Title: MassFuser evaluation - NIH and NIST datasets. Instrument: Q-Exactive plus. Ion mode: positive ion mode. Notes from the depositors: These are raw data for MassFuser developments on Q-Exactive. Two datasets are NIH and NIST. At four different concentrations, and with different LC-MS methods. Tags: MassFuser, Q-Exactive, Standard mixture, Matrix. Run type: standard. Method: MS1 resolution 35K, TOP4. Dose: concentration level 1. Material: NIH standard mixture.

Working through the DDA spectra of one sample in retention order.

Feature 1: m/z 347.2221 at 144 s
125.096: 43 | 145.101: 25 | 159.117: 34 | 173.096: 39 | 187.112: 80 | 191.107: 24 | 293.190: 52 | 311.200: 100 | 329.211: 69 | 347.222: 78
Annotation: The ion is C21H31O4+.
Peak formulas, by exact mass: 125.096: C8H13O+; 145.101: C11H13+; 159.117: C12H15+ (C9H16O4 lost); 173.096: C12H13O+ (C9H18O3 lost); 187.112: C13H15O+ (C8H16O3 lost); 191.107: C12H15O2+ (C9H16O2 lost); 293.190: C21H25O+ (3 H2O lost); 311.200: C21H27O2+ (2 H2O lost); 329.211: C21H29O3+ (H2O lost); 347.222: C21H31O4+ precursor

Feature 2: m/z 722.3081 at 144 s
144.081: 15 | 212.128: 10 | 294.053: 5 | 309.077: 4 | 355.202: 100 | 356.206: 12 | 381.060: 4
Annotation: Unknown.

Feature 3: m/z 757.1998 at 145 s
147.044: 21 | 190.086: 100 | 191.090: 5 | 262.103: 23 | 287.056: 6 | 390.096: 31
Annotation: Not annotated.

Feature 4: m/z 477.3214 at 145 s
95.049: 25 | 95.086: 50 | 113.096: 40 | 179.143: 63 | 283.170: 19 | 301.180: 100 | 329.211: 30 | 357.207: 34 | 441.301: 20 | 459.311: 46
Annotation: The ion is C28H45O6+. Class: Steroids and steroid derivatives.
Peak formulas, by exact mass: 95.049: C6H7O+; 95.086: C7H11+; 113.096: C7H13O+; 179.143: C12H19O+; 301.180: C19H25O3+ (C9H20O3 lost); 329.211: C21H29O3+ (C7H16O3 lost); 441.301: C28H41O4+ (2 H2O lost); 459.311: C28H43O5+ (H2O lost)

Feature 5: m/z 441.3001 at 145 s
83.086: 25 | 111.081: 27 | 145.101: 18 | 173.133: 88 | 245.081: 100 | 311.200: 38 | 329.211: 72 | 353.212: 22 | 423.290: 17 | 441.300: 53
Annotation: Ion formula probably C28H41O4+.
Peak formulas, by exact mass: 83.086: C6H11+; 111.081: C7H11O+; 145.101: C11H13+; 173.133: C13H17+; 245.081: C14H13O4+ (C14H28 lost); 311.200: C21H27O2+ (C7H14O2 lost); 329.211: C21H29O3+ (C7H12O lost); 353.212: C23H29O3+ (C5H12O lost); 423.290: C28H39O3+ (H2O lost); 441.300: C28H41O4+ precursor

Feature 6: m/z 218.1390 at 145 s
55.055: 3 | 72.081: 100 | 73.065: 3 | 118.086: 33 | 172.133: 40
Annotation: The ion is C10H20NO4+. Class: Carboxylic acids and derivatives.
Peak formulas, by exact mass: 72.081: C4H10N+ (C6H10O4 lost); 118.086: C5H12NO2+ (C5H8O2 lost); 172.133: C9H18NO2+ (CH2O2 lost)

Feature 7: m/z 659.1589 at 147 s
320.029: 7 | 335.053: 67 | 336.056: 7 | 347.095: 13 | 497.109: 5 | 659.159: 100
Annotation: C29H32NaO16+; most likely C29H32O16 as [M+Na]+. No structure assigned.
Peak formulas, by exact mass: 335.053: C17H12NaO6+; 347.095: C12H20NaO10+; 497.109: C25H21O11+ (C4H11NaO5 lost); 659.159: C29H32NaO16+ precursor

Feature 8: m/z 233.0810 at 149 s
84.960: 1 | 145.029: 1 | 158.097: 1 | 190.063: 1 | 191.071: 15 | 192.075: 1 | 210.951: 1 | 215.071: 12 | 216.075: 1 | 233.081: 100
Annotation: C13H13O4+; most likely C13H12O4 as [M+H]+. No structure assigned.
Chance of each structure for C13H12O4 [M+H]+: Cassiachromone, CC(=O)Cc1cc(O)cc2oc(C)cc(=O)c12: 0.06; 7-hydroxy-2-methyl-6-(2-oxopropyl)chromen-4-one, CC(=O)Cc1cc2c(=O)cc(C)oc2cc1O: 0.04; other: 0.90
Peak formulas, by exact mass: 145.029: C9H5O2+ (C4H8O2 lost); 191.071: C11H11O3+ (C2H2O lost); 215.071: C13H11O3+ (H2O lost); 233.081: C13H13O4+ precursor

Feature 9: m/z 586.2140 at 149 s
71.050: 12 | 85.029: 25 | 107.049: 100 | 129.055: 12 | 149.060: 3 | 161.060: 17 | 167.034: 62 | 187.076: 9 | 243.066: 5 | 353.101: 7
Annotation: C26H36NO14+; most likely C26H32O14 as [M+NH4]+. No structure assigned.
Peak formulas, by exact mass: 71.050: C4H7O+; 85.029: C4H5O2+; 107.049: C7H7O+; 129.055: C6H9O3+; 161.060: C10H9O2+; 167.034: C8H7O4+; 187.076: C12H11O2+; 243.066: C14H11O4+

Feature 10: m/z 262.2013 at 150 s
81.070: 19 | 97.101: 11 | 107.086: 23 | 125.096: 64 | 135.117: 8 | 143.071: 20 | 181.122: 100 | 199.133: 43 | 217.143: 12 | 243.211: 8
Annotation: C13H28NO4+; most likely C13H24O4 as [M+NH4]+. No structure assigned.
Chance of each structure for C13H24O4 [M+NH4]+: ethyl homononactate, CCOC(=O)C(C)C1CCC(CC(O)CC)O1: 0.45; other: 0.55
Peak formulas, by exact mass: 81.070: C6H9+ (C7H19NO4 lost); 97.101: C7H13+ (C6H15NO4 lost); 107.086: C8H11+ (C5H17NO4 lost); 125.096: C8H13O+ (C5H15NO3 lost); 135.117: C10H15+ (C3H13NO4 lost); 143.071: C7H11O3+ (C6H17NO lost); 181.122: C11H17O2+ (C2H11NO2 lost); 199.133: C11H19O3+ (C2H9NO lost); 217.143: C11H21O4+ (C2H7N lost)

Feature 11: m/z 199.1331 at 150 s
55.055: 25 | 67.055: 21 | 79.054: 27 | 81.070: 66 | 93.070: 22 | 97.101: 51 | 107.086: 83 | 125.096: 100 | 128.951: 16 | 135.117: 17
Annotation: The ion is C11H19O3+. Possibly formed in the source. Possibly an in-source product of 10.
Peak formulas, by exact mass: 55.055: C4H7+ (C7H12O3 lost); 67.055: C5H7+ (C6H12O3 lost); 79.054: C6H7+ (C5H12O3 lost); 81.070: C6H9+ (C5H10O3 lost); 93.070: C7H9+ (C4H10O3 lost); 97.101: C7H13+ (C4H6O3 lost); 107.086: C8H11+ (C3H8O3 lost); 125.096: C8H13O+ (C3H6O2 lost); 135.117: C10H15+ (CH2O2 + H2O lost)

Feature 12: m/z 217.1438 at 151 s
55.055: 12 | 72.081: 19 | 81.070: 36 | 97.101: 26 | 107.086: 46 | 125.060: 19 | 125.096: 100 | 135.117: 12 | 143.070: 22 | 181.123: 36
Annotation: C11H21O4+; most likely C11H20O4 as [M+H]+. No structure assigned. Class: Oxolanes.
Chance of each structure for C11H20O4 [M+H]+: CCC(O)CC1CCC(C(C)C(=O)O)O1: 0.21; CC(O)C(C)C1CCC(C(C)C(=O)O)O1 (in silico): 0.09; 4,6-dihydroxy-3,5,7,8-tetramethyloxocan-2-one, CC1OC(=O)C(C)C(O)C(C)C(O)C1C: 0.05; 4-hydroxy-7-[(2R)-2-hydroxybutyl]-3-methyloxepan-2-one, CCC(O)CC1CCC(O)C(C)C(=O)O1: 0.03; other: 0.62
Peak formulas, by exact mass: 55.055: C4H7+ (C7H14O4 lost); 81.070: C6H9+ (C5H12O4 lost); 97.101: C7H13+ (C4H8O4 lost); 107.086: C8H11+ (C3H10O4 lost); 125.096: C8H13O+ (C3H8O3 lost); 135.117: C10H15+ (CH6O4 lost); 143.070: C7H11O3+ (C4H10O lost); 181.123: C11H17O2+ (2 H2O lost)

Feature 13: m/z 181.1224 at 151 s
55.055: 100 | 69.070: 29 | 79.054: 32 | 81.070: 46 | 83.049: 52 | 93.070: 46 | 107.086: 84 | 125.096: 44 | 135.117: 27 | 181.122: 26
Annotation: The ion is C11H17O2+. Co-elutes with 10, which gives this ion as a fragment: possibly formed in the source.
Peak formulas, by exact mass: 55.055: C4H7+ (C7H10O2 lost); 69.070: C5H9+ (C6H8O2 lost); 79.054: C6H7+ (C5H10O2 lost); 81.070: C6H9+ (C5H8O2 lost); 83.049: C5H7O+ (C6H10O lost); 93.070: C7H9+ (C4H8O2 lost); 107.086: C8H11+ (C3H6O2 lost); 125.096: C8H13O+ (C3H4O lost); 135.117: C10H15+ (CH2O2 lost); 181.122: C11H17O2+ precursor

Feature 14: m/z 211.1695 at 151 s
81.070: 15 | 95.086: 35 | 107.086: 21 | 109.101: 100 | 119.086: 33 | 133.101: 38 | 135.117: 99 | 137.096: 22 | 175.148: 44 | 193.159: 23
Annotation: The ion is C13H23O2+.
Peak formulas, by exact mass: 81.070: C6H9+ (C7H14O2 lost); 95.086: C7H11+ (C6H12O2 lost); 107.086: C8H11+ (C5H12O2 lost); 109.101: C8H13+ (C5H10O2 lost); 133.101: C10H13+ (C3H10O2 lost); 135.117: C10H15+ (C3H8O2 lost); 137.096: C9H13O+ (C4H10O lost); 175.148: C13H19+ (2 H2O lost); 193.159: C13H21O+ (H2O lost)

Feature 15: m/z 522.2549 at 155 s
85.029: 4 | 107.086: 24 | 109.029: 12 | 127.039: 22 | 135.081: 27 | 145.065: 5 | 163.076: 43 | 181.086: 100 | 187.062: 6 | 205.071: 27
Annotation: C23H40NO12+; most likely C23H36O12 as [M+NH4]+. No structure assigned. Class: Prenol lipids.
Peak formulas, by exact mass: 85.029: C4H5O2+; 107.086: C8H11+; 109.029: C6H5O2+; 127.039: C6H7O3+; 135.081: C9H11O+; 145.065: C10H9O+; 163.076: C10H11O2+; 181.086: C10H13O3+; 205.071: C8H13O6+

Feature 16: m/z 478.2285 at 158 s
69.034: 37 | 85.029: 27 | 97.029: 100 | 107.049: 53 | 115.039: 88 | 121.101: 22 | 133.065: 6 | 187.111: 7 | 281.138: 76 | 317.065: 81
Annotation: C21H36NO11+; most likely C21H32O11 as [M+NH4]+. No structure assigned.
Peak formulas, by exact mass: 69.034: C4H5O+; 85.029: C4H5O2+; 97.029: C5H5O2+; 107.049: C7H7O+; 115.039: C5H7O3+; 121.101: C9H13+; 133.065: C9H9O+; 187.111: C13H15O+; 281.138: C15H21O5+ (C6H15NO6 lost)

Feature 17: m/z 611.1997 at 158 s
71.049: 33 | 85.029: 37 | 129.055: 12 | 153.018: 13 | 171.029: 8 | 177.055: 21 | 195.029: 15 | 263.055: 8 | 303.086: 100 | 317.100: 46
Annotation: Neohesperidin, COc1ccc(C2CC(=O)c3c(O)cc(OC4OC(CO)C(O)C(O)C4OC4OC(C)C(O)C(O)C4O)cc3O2)cc1O or a close isomer (C28H34O15, [M+H]+).
Chance of each structure for C28H34O15 [M+H]+: Hesperidin, COc1ccc(C2CC(=O)c3c(O)cc(OC4OC(COC5OC(C)C(O)C(O)C5O)C(O)C(O)C4O)cc3O2)cc1O: 0.30; Neohesperidin, COc1ccc(C2CC(=O)c3c(O)cc(OC4OC(CO)C(O)C(O)C4OC4OC(C)C(O)C(O)C4O)cc3O2)cc1O: 0.15; other: 0.55
Peak formulas, by exact mass: 71.049: C4H7O+; 85.029: C4H5O2+; 129.055: C6H9O3+; 153.018: C7H5O4+; 171.029: C7H7O5+; 177.055: C10H9O3+; 195.029: C9H7O5+; 263.055: C13H11O6+; 303.086: C16H15O6+

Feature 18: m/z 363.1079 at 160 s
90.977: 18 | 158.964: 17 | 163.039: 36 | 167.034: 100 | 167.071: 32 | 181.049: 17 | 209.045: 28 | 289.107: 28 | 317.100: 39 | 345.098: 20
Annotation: C18H19O8+; most likely C18H18O8 as [M+H]+. No structure assigned. Class: Flavonoids.
Chance of each structure for C18H18O8 [M+H]+: COc1cc(O)c2c(c1)OC(c1cc(OC)c(O)c(OC)c1)C(O)C2=O (in silico): 0.07; COc1cc(OC)c2c(c1)OC(c1cc(O)c(O)c(OC)c1)C(O)C2=O: 0.04; other: 0.89
Peak formulas, by exact mass: 163.039: C9H7O3+; 167.034: C8H7O4+ (C10H12O4 lost); 167.071: C9H11O3+ (C9H8O5 lost); 181.049: C9H9O4+ (C9H10O4 lost); 209.045: C10H9O5+ (C8H10O3 lost); 289.107: C16H17O5+ (C2H2O3 lost); 345.098: C18H17O7+ (H2O lost)

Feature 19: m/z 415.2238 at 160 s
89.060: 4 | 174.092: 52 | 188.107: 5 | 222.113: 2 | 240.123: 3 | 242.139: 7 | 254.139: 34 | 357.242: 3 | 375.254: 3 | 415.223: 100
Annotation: Tentative: Methyle reserpate (C23H30N2O5, [M+H]+), COC(=O)C1C2CC3c4[nH]c5cc(OC)ccc5c4CCN3CC2CC(O)C1OC, or a close isomer. Compound class: Alkaloids and derivatives > Yohimbine alkaloids.
Peak formulas, by exact mass: 174.092: C11H12NO+; 188.107: C12H14NO+; 222.113: C12H16NO3+ (C11H15NO2 lost); 240.123: C12H18NO4+ (C11H13NO lost); 242.139: C12H20NO4+ (C11H11NO lost); 254.139: C13H20NO4+ (C10H11NO lost); 415.223: C23H31N2O5+ precursor

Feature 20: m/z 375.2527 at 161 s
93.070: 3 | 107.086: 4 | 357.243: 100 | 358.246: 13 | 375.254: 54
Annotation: The ion is C23H35O4+. Class: Steroids and steroid derivatives.
Peak formulas, by exact mass: 107.086: C8H11+; 357.243: C23H33O3+ (H2O lost); 375.254: C23H35O4+ precursor

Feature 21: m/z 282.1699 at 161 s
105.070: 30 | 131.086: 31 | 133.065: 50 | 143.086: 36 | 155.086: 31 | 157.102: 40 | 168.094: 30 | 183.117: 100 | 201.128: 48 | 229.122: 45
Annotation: C15H24NO4+; most likely C15H20O4 as [M+NH4]+. No structure assigned. Class: Prenol lipids.
Peak formulas, by exact mass: 105.070: C8H9+ (C7H15NO4 lost); 131.086: C10H11+ (C5H13NO4 lost); 133.065: C9H9O+ (C6H15NO3 lost); 143.086: C11H11+ (C4H13NO4 lost); 155.086: C12H11+ (C3H13NO4 lost); 157.102: C12H13+ (C3H11NO4 lost); 168.094: C13H12+•; 183.117: C14H15+ (CH9NO4 lost); 201.128: C14H17O+ (CH7NO3 lost); 229.122: C15H17O2+ (2 H2O + NH3 lost)

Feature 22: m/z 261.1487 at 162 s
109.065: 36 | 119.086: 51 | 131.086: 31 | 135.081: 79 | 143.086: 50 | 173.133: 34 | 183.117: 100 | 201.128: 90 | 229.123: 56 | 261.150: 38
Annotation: The ion is C16H21O3+. Class: Prenol lipids.
Peak formulas, by exact mass: 109.065: C7H9O+ (C9H12O2 lost); 119.086: C9H11+ (C7H10O3 lost); 131.086: C10H11+ (C6H10O3 lost); 135.081: C9H11O+ (C7H10O2 lost); 143.086: C11H11+ (C5H10O3 lost); 173.133: C13H17+ (C3H4O3 lost); 183.117: C14H15+ (C2H6O3 lost); 201.128: C14H17O+ (C2H4O2 lost); 229.123: C15H17O2+ (CH4O lost); 261.150: C16H21O3+ precursor

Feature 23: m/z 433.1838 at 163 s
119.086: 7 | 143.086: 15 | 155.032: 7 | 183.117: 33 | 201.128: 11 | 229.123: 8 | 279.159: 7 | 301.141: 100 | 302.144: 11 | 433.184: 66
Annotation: The ion is C21H30NaO8+. Class: Prenol lipids.
Peak formulas, by exact mass: 119.086: C9H11+; 143.086: C11H11+; 155.032: C5H8NaO4+; 183.117: C14H15+; 201.128: C14H17O+; 229.123: C15H17O2+; 279.159: C16H23O4+ (C5H7NaO4 lost); 301.141: C16H22NaO4+ (C5H8O4 lost); 433.184: C21H30NaO8+ precursor

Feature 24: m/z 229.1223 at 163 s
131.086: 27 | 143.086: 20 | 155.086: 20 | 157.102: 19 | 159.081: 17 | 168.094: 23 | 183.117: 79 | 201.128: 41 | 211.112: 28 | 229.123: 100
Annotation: The ion is C15H17O2+. May be an in-source fragment of 21.
Peak formulas, by exact mass: 131.086: C10H11+ (C5H6O2 lost); 143.086: C11H11+ (C4H6O2 lost); 155.086: C12H11+ (C3H6O2 lost); 157.102: C12H13+ (C3H4O2 lost); 159.081: C11H11O+ (C4H6O lost); 168.094: C13H12+•; 183.117: C14H15+ (CH2O2 lost); 201.128: C14H17O+ (CO lost); 211.112: C15H15O+ (H2O lost); 229.123: C15H17O2+ precursor

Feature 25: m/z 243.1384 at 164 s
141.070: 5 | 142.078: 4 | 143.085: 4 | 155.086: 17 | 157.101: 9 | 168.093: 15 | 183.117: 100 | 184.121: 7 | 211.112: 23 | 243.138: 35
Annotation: The ion is C16H19O2+.
Peak formulas, by exact mass: 141.070: C11H9+ (C5H10O2 lost); 155.086: C12H11+ (C4H8O2 lost); 157.101: C12H13+ (C4H6O2 lost); 168.093: C13H12+•; 183.117: C14H15+ (C2H4O2 lost); 211.112: C15H15O+ (CH4O lost); 243.138: C16H19O2+ precursor

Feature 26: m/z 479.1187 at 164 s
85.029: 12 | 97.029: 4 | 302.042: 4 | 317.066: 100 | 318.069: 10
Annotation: Neutral formula C22H22O12 ([M+H]+); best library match Isorhamnetin-3-O-glucoside, SMILES COc1cc(-c2oc3cc(O)cc(O)c3c(=O)c2OC2OC(CO)C(O)C(O)C2O)ccc1O. A positional isomer or stereoisomer could give the same spectrum.
Peak formulas, by exact mass: 85.029: C4H5O2+; 97.029: C5H5O2+; 317.066: C16H13O7+ (C6H10O5 lost)

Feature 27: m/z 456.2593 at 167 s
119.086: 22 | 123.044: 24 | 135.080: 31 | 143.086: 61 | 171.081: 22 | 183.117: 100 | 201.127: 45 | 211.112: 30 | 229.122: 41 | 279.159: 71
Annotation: C23H38NO8+; most likely C23H34O8 as [M+NH4]+. No structure assigned. Class: Prenol lipids.
Peak formulas, by exact mass: 119.086: C9H11+; 123.044: C7H7O2+; 135.080: C9H11O+; 143.086: C11H11+; 171.081: C12H11O+; 183.117: C14H15+; 201.127: C14H17O+; 211.112: C15H15O+; 229.122: C15H17O2+; 279.159: C16H23O4+ (C7H15NO4 lost)

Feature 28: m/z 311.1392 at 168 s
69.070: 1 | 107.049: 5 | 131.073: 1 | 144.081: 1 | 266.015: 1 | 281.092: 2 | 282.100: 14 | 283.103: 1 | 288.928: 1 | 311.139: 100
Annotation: C18H19N2O3+; most likely C18H18N2O3 as [M+H]+. No structure assigned.
Chance of each structure for C18H18N2O3 [M+H]+: 2-(3,4-diethoxyphenyl)-5-pyridin-4-yl-1,3-oxazole, CCOc1ccc(-c2ncc(-c3ccncc3)o2)cc1OCC: 0.04; 2-(4-ethoxy-3-nitrophenyl)-6-ethylindolizine, CCOc1ccc(-c2cc3ccc(CC)cn3c2)cc1[N+](=O)[O-]: 0.04; 5-(3,4-diethoxyphenyl)-3-pyridin-4-yl-1,2-oxazole, CCOc1ccc(-c2cc(-c3ccncc3)no2)cc1OCC: 0.04; other: 0.88
Peak formulas, by exact mass: 69.070: C5H9+; 107.049: C7H7O+; 144.081: C10H10N+ (C8H9NO3 lost); 281.092: C16H13N2O3+ (C2H6 lost); 282.100: C16H14N2O3+•; 311.139: C18H19N2O3+ precursor

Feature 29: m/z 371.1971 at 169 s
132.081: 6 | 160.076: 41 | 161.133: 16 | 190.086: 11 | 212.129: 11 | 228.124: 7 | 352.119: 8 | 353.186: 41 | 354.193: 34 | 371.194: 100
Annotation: No confident match or formula.

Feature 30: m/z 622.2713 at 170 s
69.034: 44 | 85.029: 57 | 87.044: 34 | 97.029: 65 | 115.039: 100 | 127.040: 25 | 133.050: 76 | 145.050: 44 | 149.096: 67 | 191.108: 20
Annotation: C27H44NO15+; most likely C27H40O15 as [M+NH4]+. No structure assigned.
Peak formulas, by exact mass: 69.034: C4H5O+; 85.029: C4H5O2+; 87.044: C4H7O2+; 97.029: C5H5O2+; 115.039: C5H7O3+; 127.040: C6H7O3+; 133.050: C5H9O4+; 145.050: C6H9O4+; 149.096: C10H13O+; 191.108: C12H15O2+

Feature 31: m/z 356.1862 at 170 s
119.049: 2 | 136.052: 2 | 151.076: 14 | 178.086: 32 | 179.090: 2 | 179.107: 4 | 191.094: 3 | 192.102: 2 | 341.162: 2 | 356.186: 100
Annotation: The ion is C21H26NO4+. Class: Protoberberine alkaloids and derivatives.
Peak formulas, by exact mass: 119.049: C8H7O+; 151.076: C9H11O2+; 178.086: C10H12NO2+ (C11H14O2 lost); 179.107: C11H15O2+ (C10H11NO2 lost); 191.094: C11H13NO2+•; 192.102: C11H14NO2+ (C10H12O2 lost); 356.186: C21H26NO4+ precursor

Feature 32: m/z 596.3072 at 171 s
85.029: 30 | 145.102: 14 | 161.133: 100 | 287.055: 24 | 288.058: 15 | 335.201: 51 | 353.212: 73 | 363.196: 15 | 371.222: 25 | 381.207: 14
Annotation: C30H42O11, [M+NH4]+: Hellebrigenin glucoside or an isomer (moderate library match). CC12CCC3C(CCC4(O)CC(OC5OC(CO)C(O)C(O)C5O)CCC34C=O)C1(O)CCC2c1ccc(=O)oc1. (Steroids and steroid derivatives).
Peak formulas, by exact mass: 145.102: C11H13+; 161.133: C12H17+; 353.212: C23H29O3+; 371.222: C23H31O4+

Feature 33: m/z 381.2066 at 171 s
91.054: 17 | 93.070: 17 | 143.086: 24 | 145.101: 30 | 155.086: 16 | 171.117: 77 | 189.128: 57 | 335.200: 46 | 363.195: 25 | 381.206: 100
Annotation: The ion is C24H29O4+.
Peak formulas, by exact mass: 91.054: C7H7+; 93.070: C7H9+; 143.086: C11H11+; 145.101: C11H13+; 155.086: C12H11+; 171.117: C13H15+; 189.128: C13H17O+ (C11H12O3 lost); 335.200: C23H27O2+ (CH2O2 lost); 363.195: C24H27O3+ (H2O lost); 381.206: C24H29O4+ precursor

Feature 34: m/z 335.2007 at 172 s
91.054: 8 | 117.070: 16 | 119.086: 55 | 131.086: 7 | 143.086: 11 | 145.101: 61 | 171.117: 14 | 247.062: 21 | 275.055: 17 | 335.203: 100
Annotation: The ion is C23H27O2+.
Peak formulas, by exact mass: 91.054: C7H7+; 117.070: C9H9+; 119.086: C9H11+; 131.086: C10H11+; 143.086: C11H11+ (C12H16O2 lost); 145.101: C11H13+ (C12H14O2 lost); 171.117: C13H15+ (C10H12O2 lost); 335.203: C23H27O2+ precursor

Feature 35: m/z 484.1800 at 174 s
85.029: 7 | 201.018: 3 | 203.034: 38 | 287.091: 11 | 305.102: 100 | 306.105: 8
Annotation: C22H26O11, [M+NH4]+, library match (level 2). SMILES CC(C)(OC1OC(CO)C(O)C(O)C1O)C(O)COc1c2ccoc2cc2oc(=O)ccc12 No standard was run, so an isomer is possible.
Peak formulas, by exact mass: 85.029: C4H5O2+; 203.034: C11H7O4+; 287.091: C16H15O5+ (C6H15NO6 lost); 305.102: C16H17O6+ (C6H13NO5 lost)

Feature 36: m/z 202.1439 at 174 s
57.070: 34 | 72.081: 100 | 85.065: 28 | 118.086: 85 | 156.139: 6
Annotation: C10H20NO3+; most likely C10H19NO3 as [M+H]+. No structure assigned. Class: Carboxylic acids and derivatives.
Chance of each structure for C10H19NO3 [M+H]+: 3-methyl-2-(2-methylbutanoylamino)butanoic acid, CCC(C)C(=O)NC(C(=O)O)C(C)C (in silico): 0.07; CC(C)CC(=O)NC(C(=O)O)C(C)C: 0.04; other: 0.89
Peak formulas, by exact mass: 57.070: C4H9+ (C6H11NO3 lost); 72.081: C4H10N+ (C6H10O3 lost); 85.065: C5H9O+ (C5H11NO2 lost); 118.086: C5H12NO2+ (C5H8O lost); 156.139: C9H18NO+ (CH2O2 lost)

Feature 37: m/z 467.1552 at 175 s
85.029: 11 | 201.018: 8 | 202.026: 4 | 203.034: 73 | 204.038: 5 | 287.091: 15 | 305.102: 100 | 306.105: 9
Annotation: C22H27O11+; most likely C22H26O11 as [M+H]+. No structure assigned. Class: Coumarins and derivatives.
Chance of each structure for C22H26O11 [M+H]+: CC(C)(OC1OC(CO)C(O)C(O)C1O)C(O)COc1c2ccoc2cc2oc(=O)ccc12: 0.27; CC(C)(OC1OC(CO)C(O)C(O)C1O)C(O)COc1c2occc2cc2ccc(=O)oc12: 0.04; other: 0.69
Peak formulas, by exact mass: 85.029: C4H5O2+; 203.034: C11H7O4+; 287.091: C16H15O5+ (C6H12O6 lost); 305.102: C16H17O6+ (C6H10O5 lost)

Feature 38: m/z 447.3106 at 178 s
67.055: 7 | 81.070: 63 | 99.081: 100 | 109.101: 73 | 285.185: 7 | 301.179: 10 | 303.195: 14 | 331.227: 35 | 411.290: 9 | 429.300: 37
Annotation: The ion is C27H43O5+. Class: Steroids and steroid derivatives.
Peak formulas, by exact mass: 67.055: C5H7+; 81.070: C6H9+; 99.081: C6H11O+; 109.101: C8H13+; 285.185: C19H25O2+ (C8H18O3 lost); 301.179: C19H25O3+ (C8H18O2 lost); 303.195: C19H27O3+ (C8H16O2 lost); 331.227: C21H31O3+ (C6H12O2 lost); 411.290: C27H39O3+ (2 H2O lost); 429.300: C27H41O4+ (H2O lost)
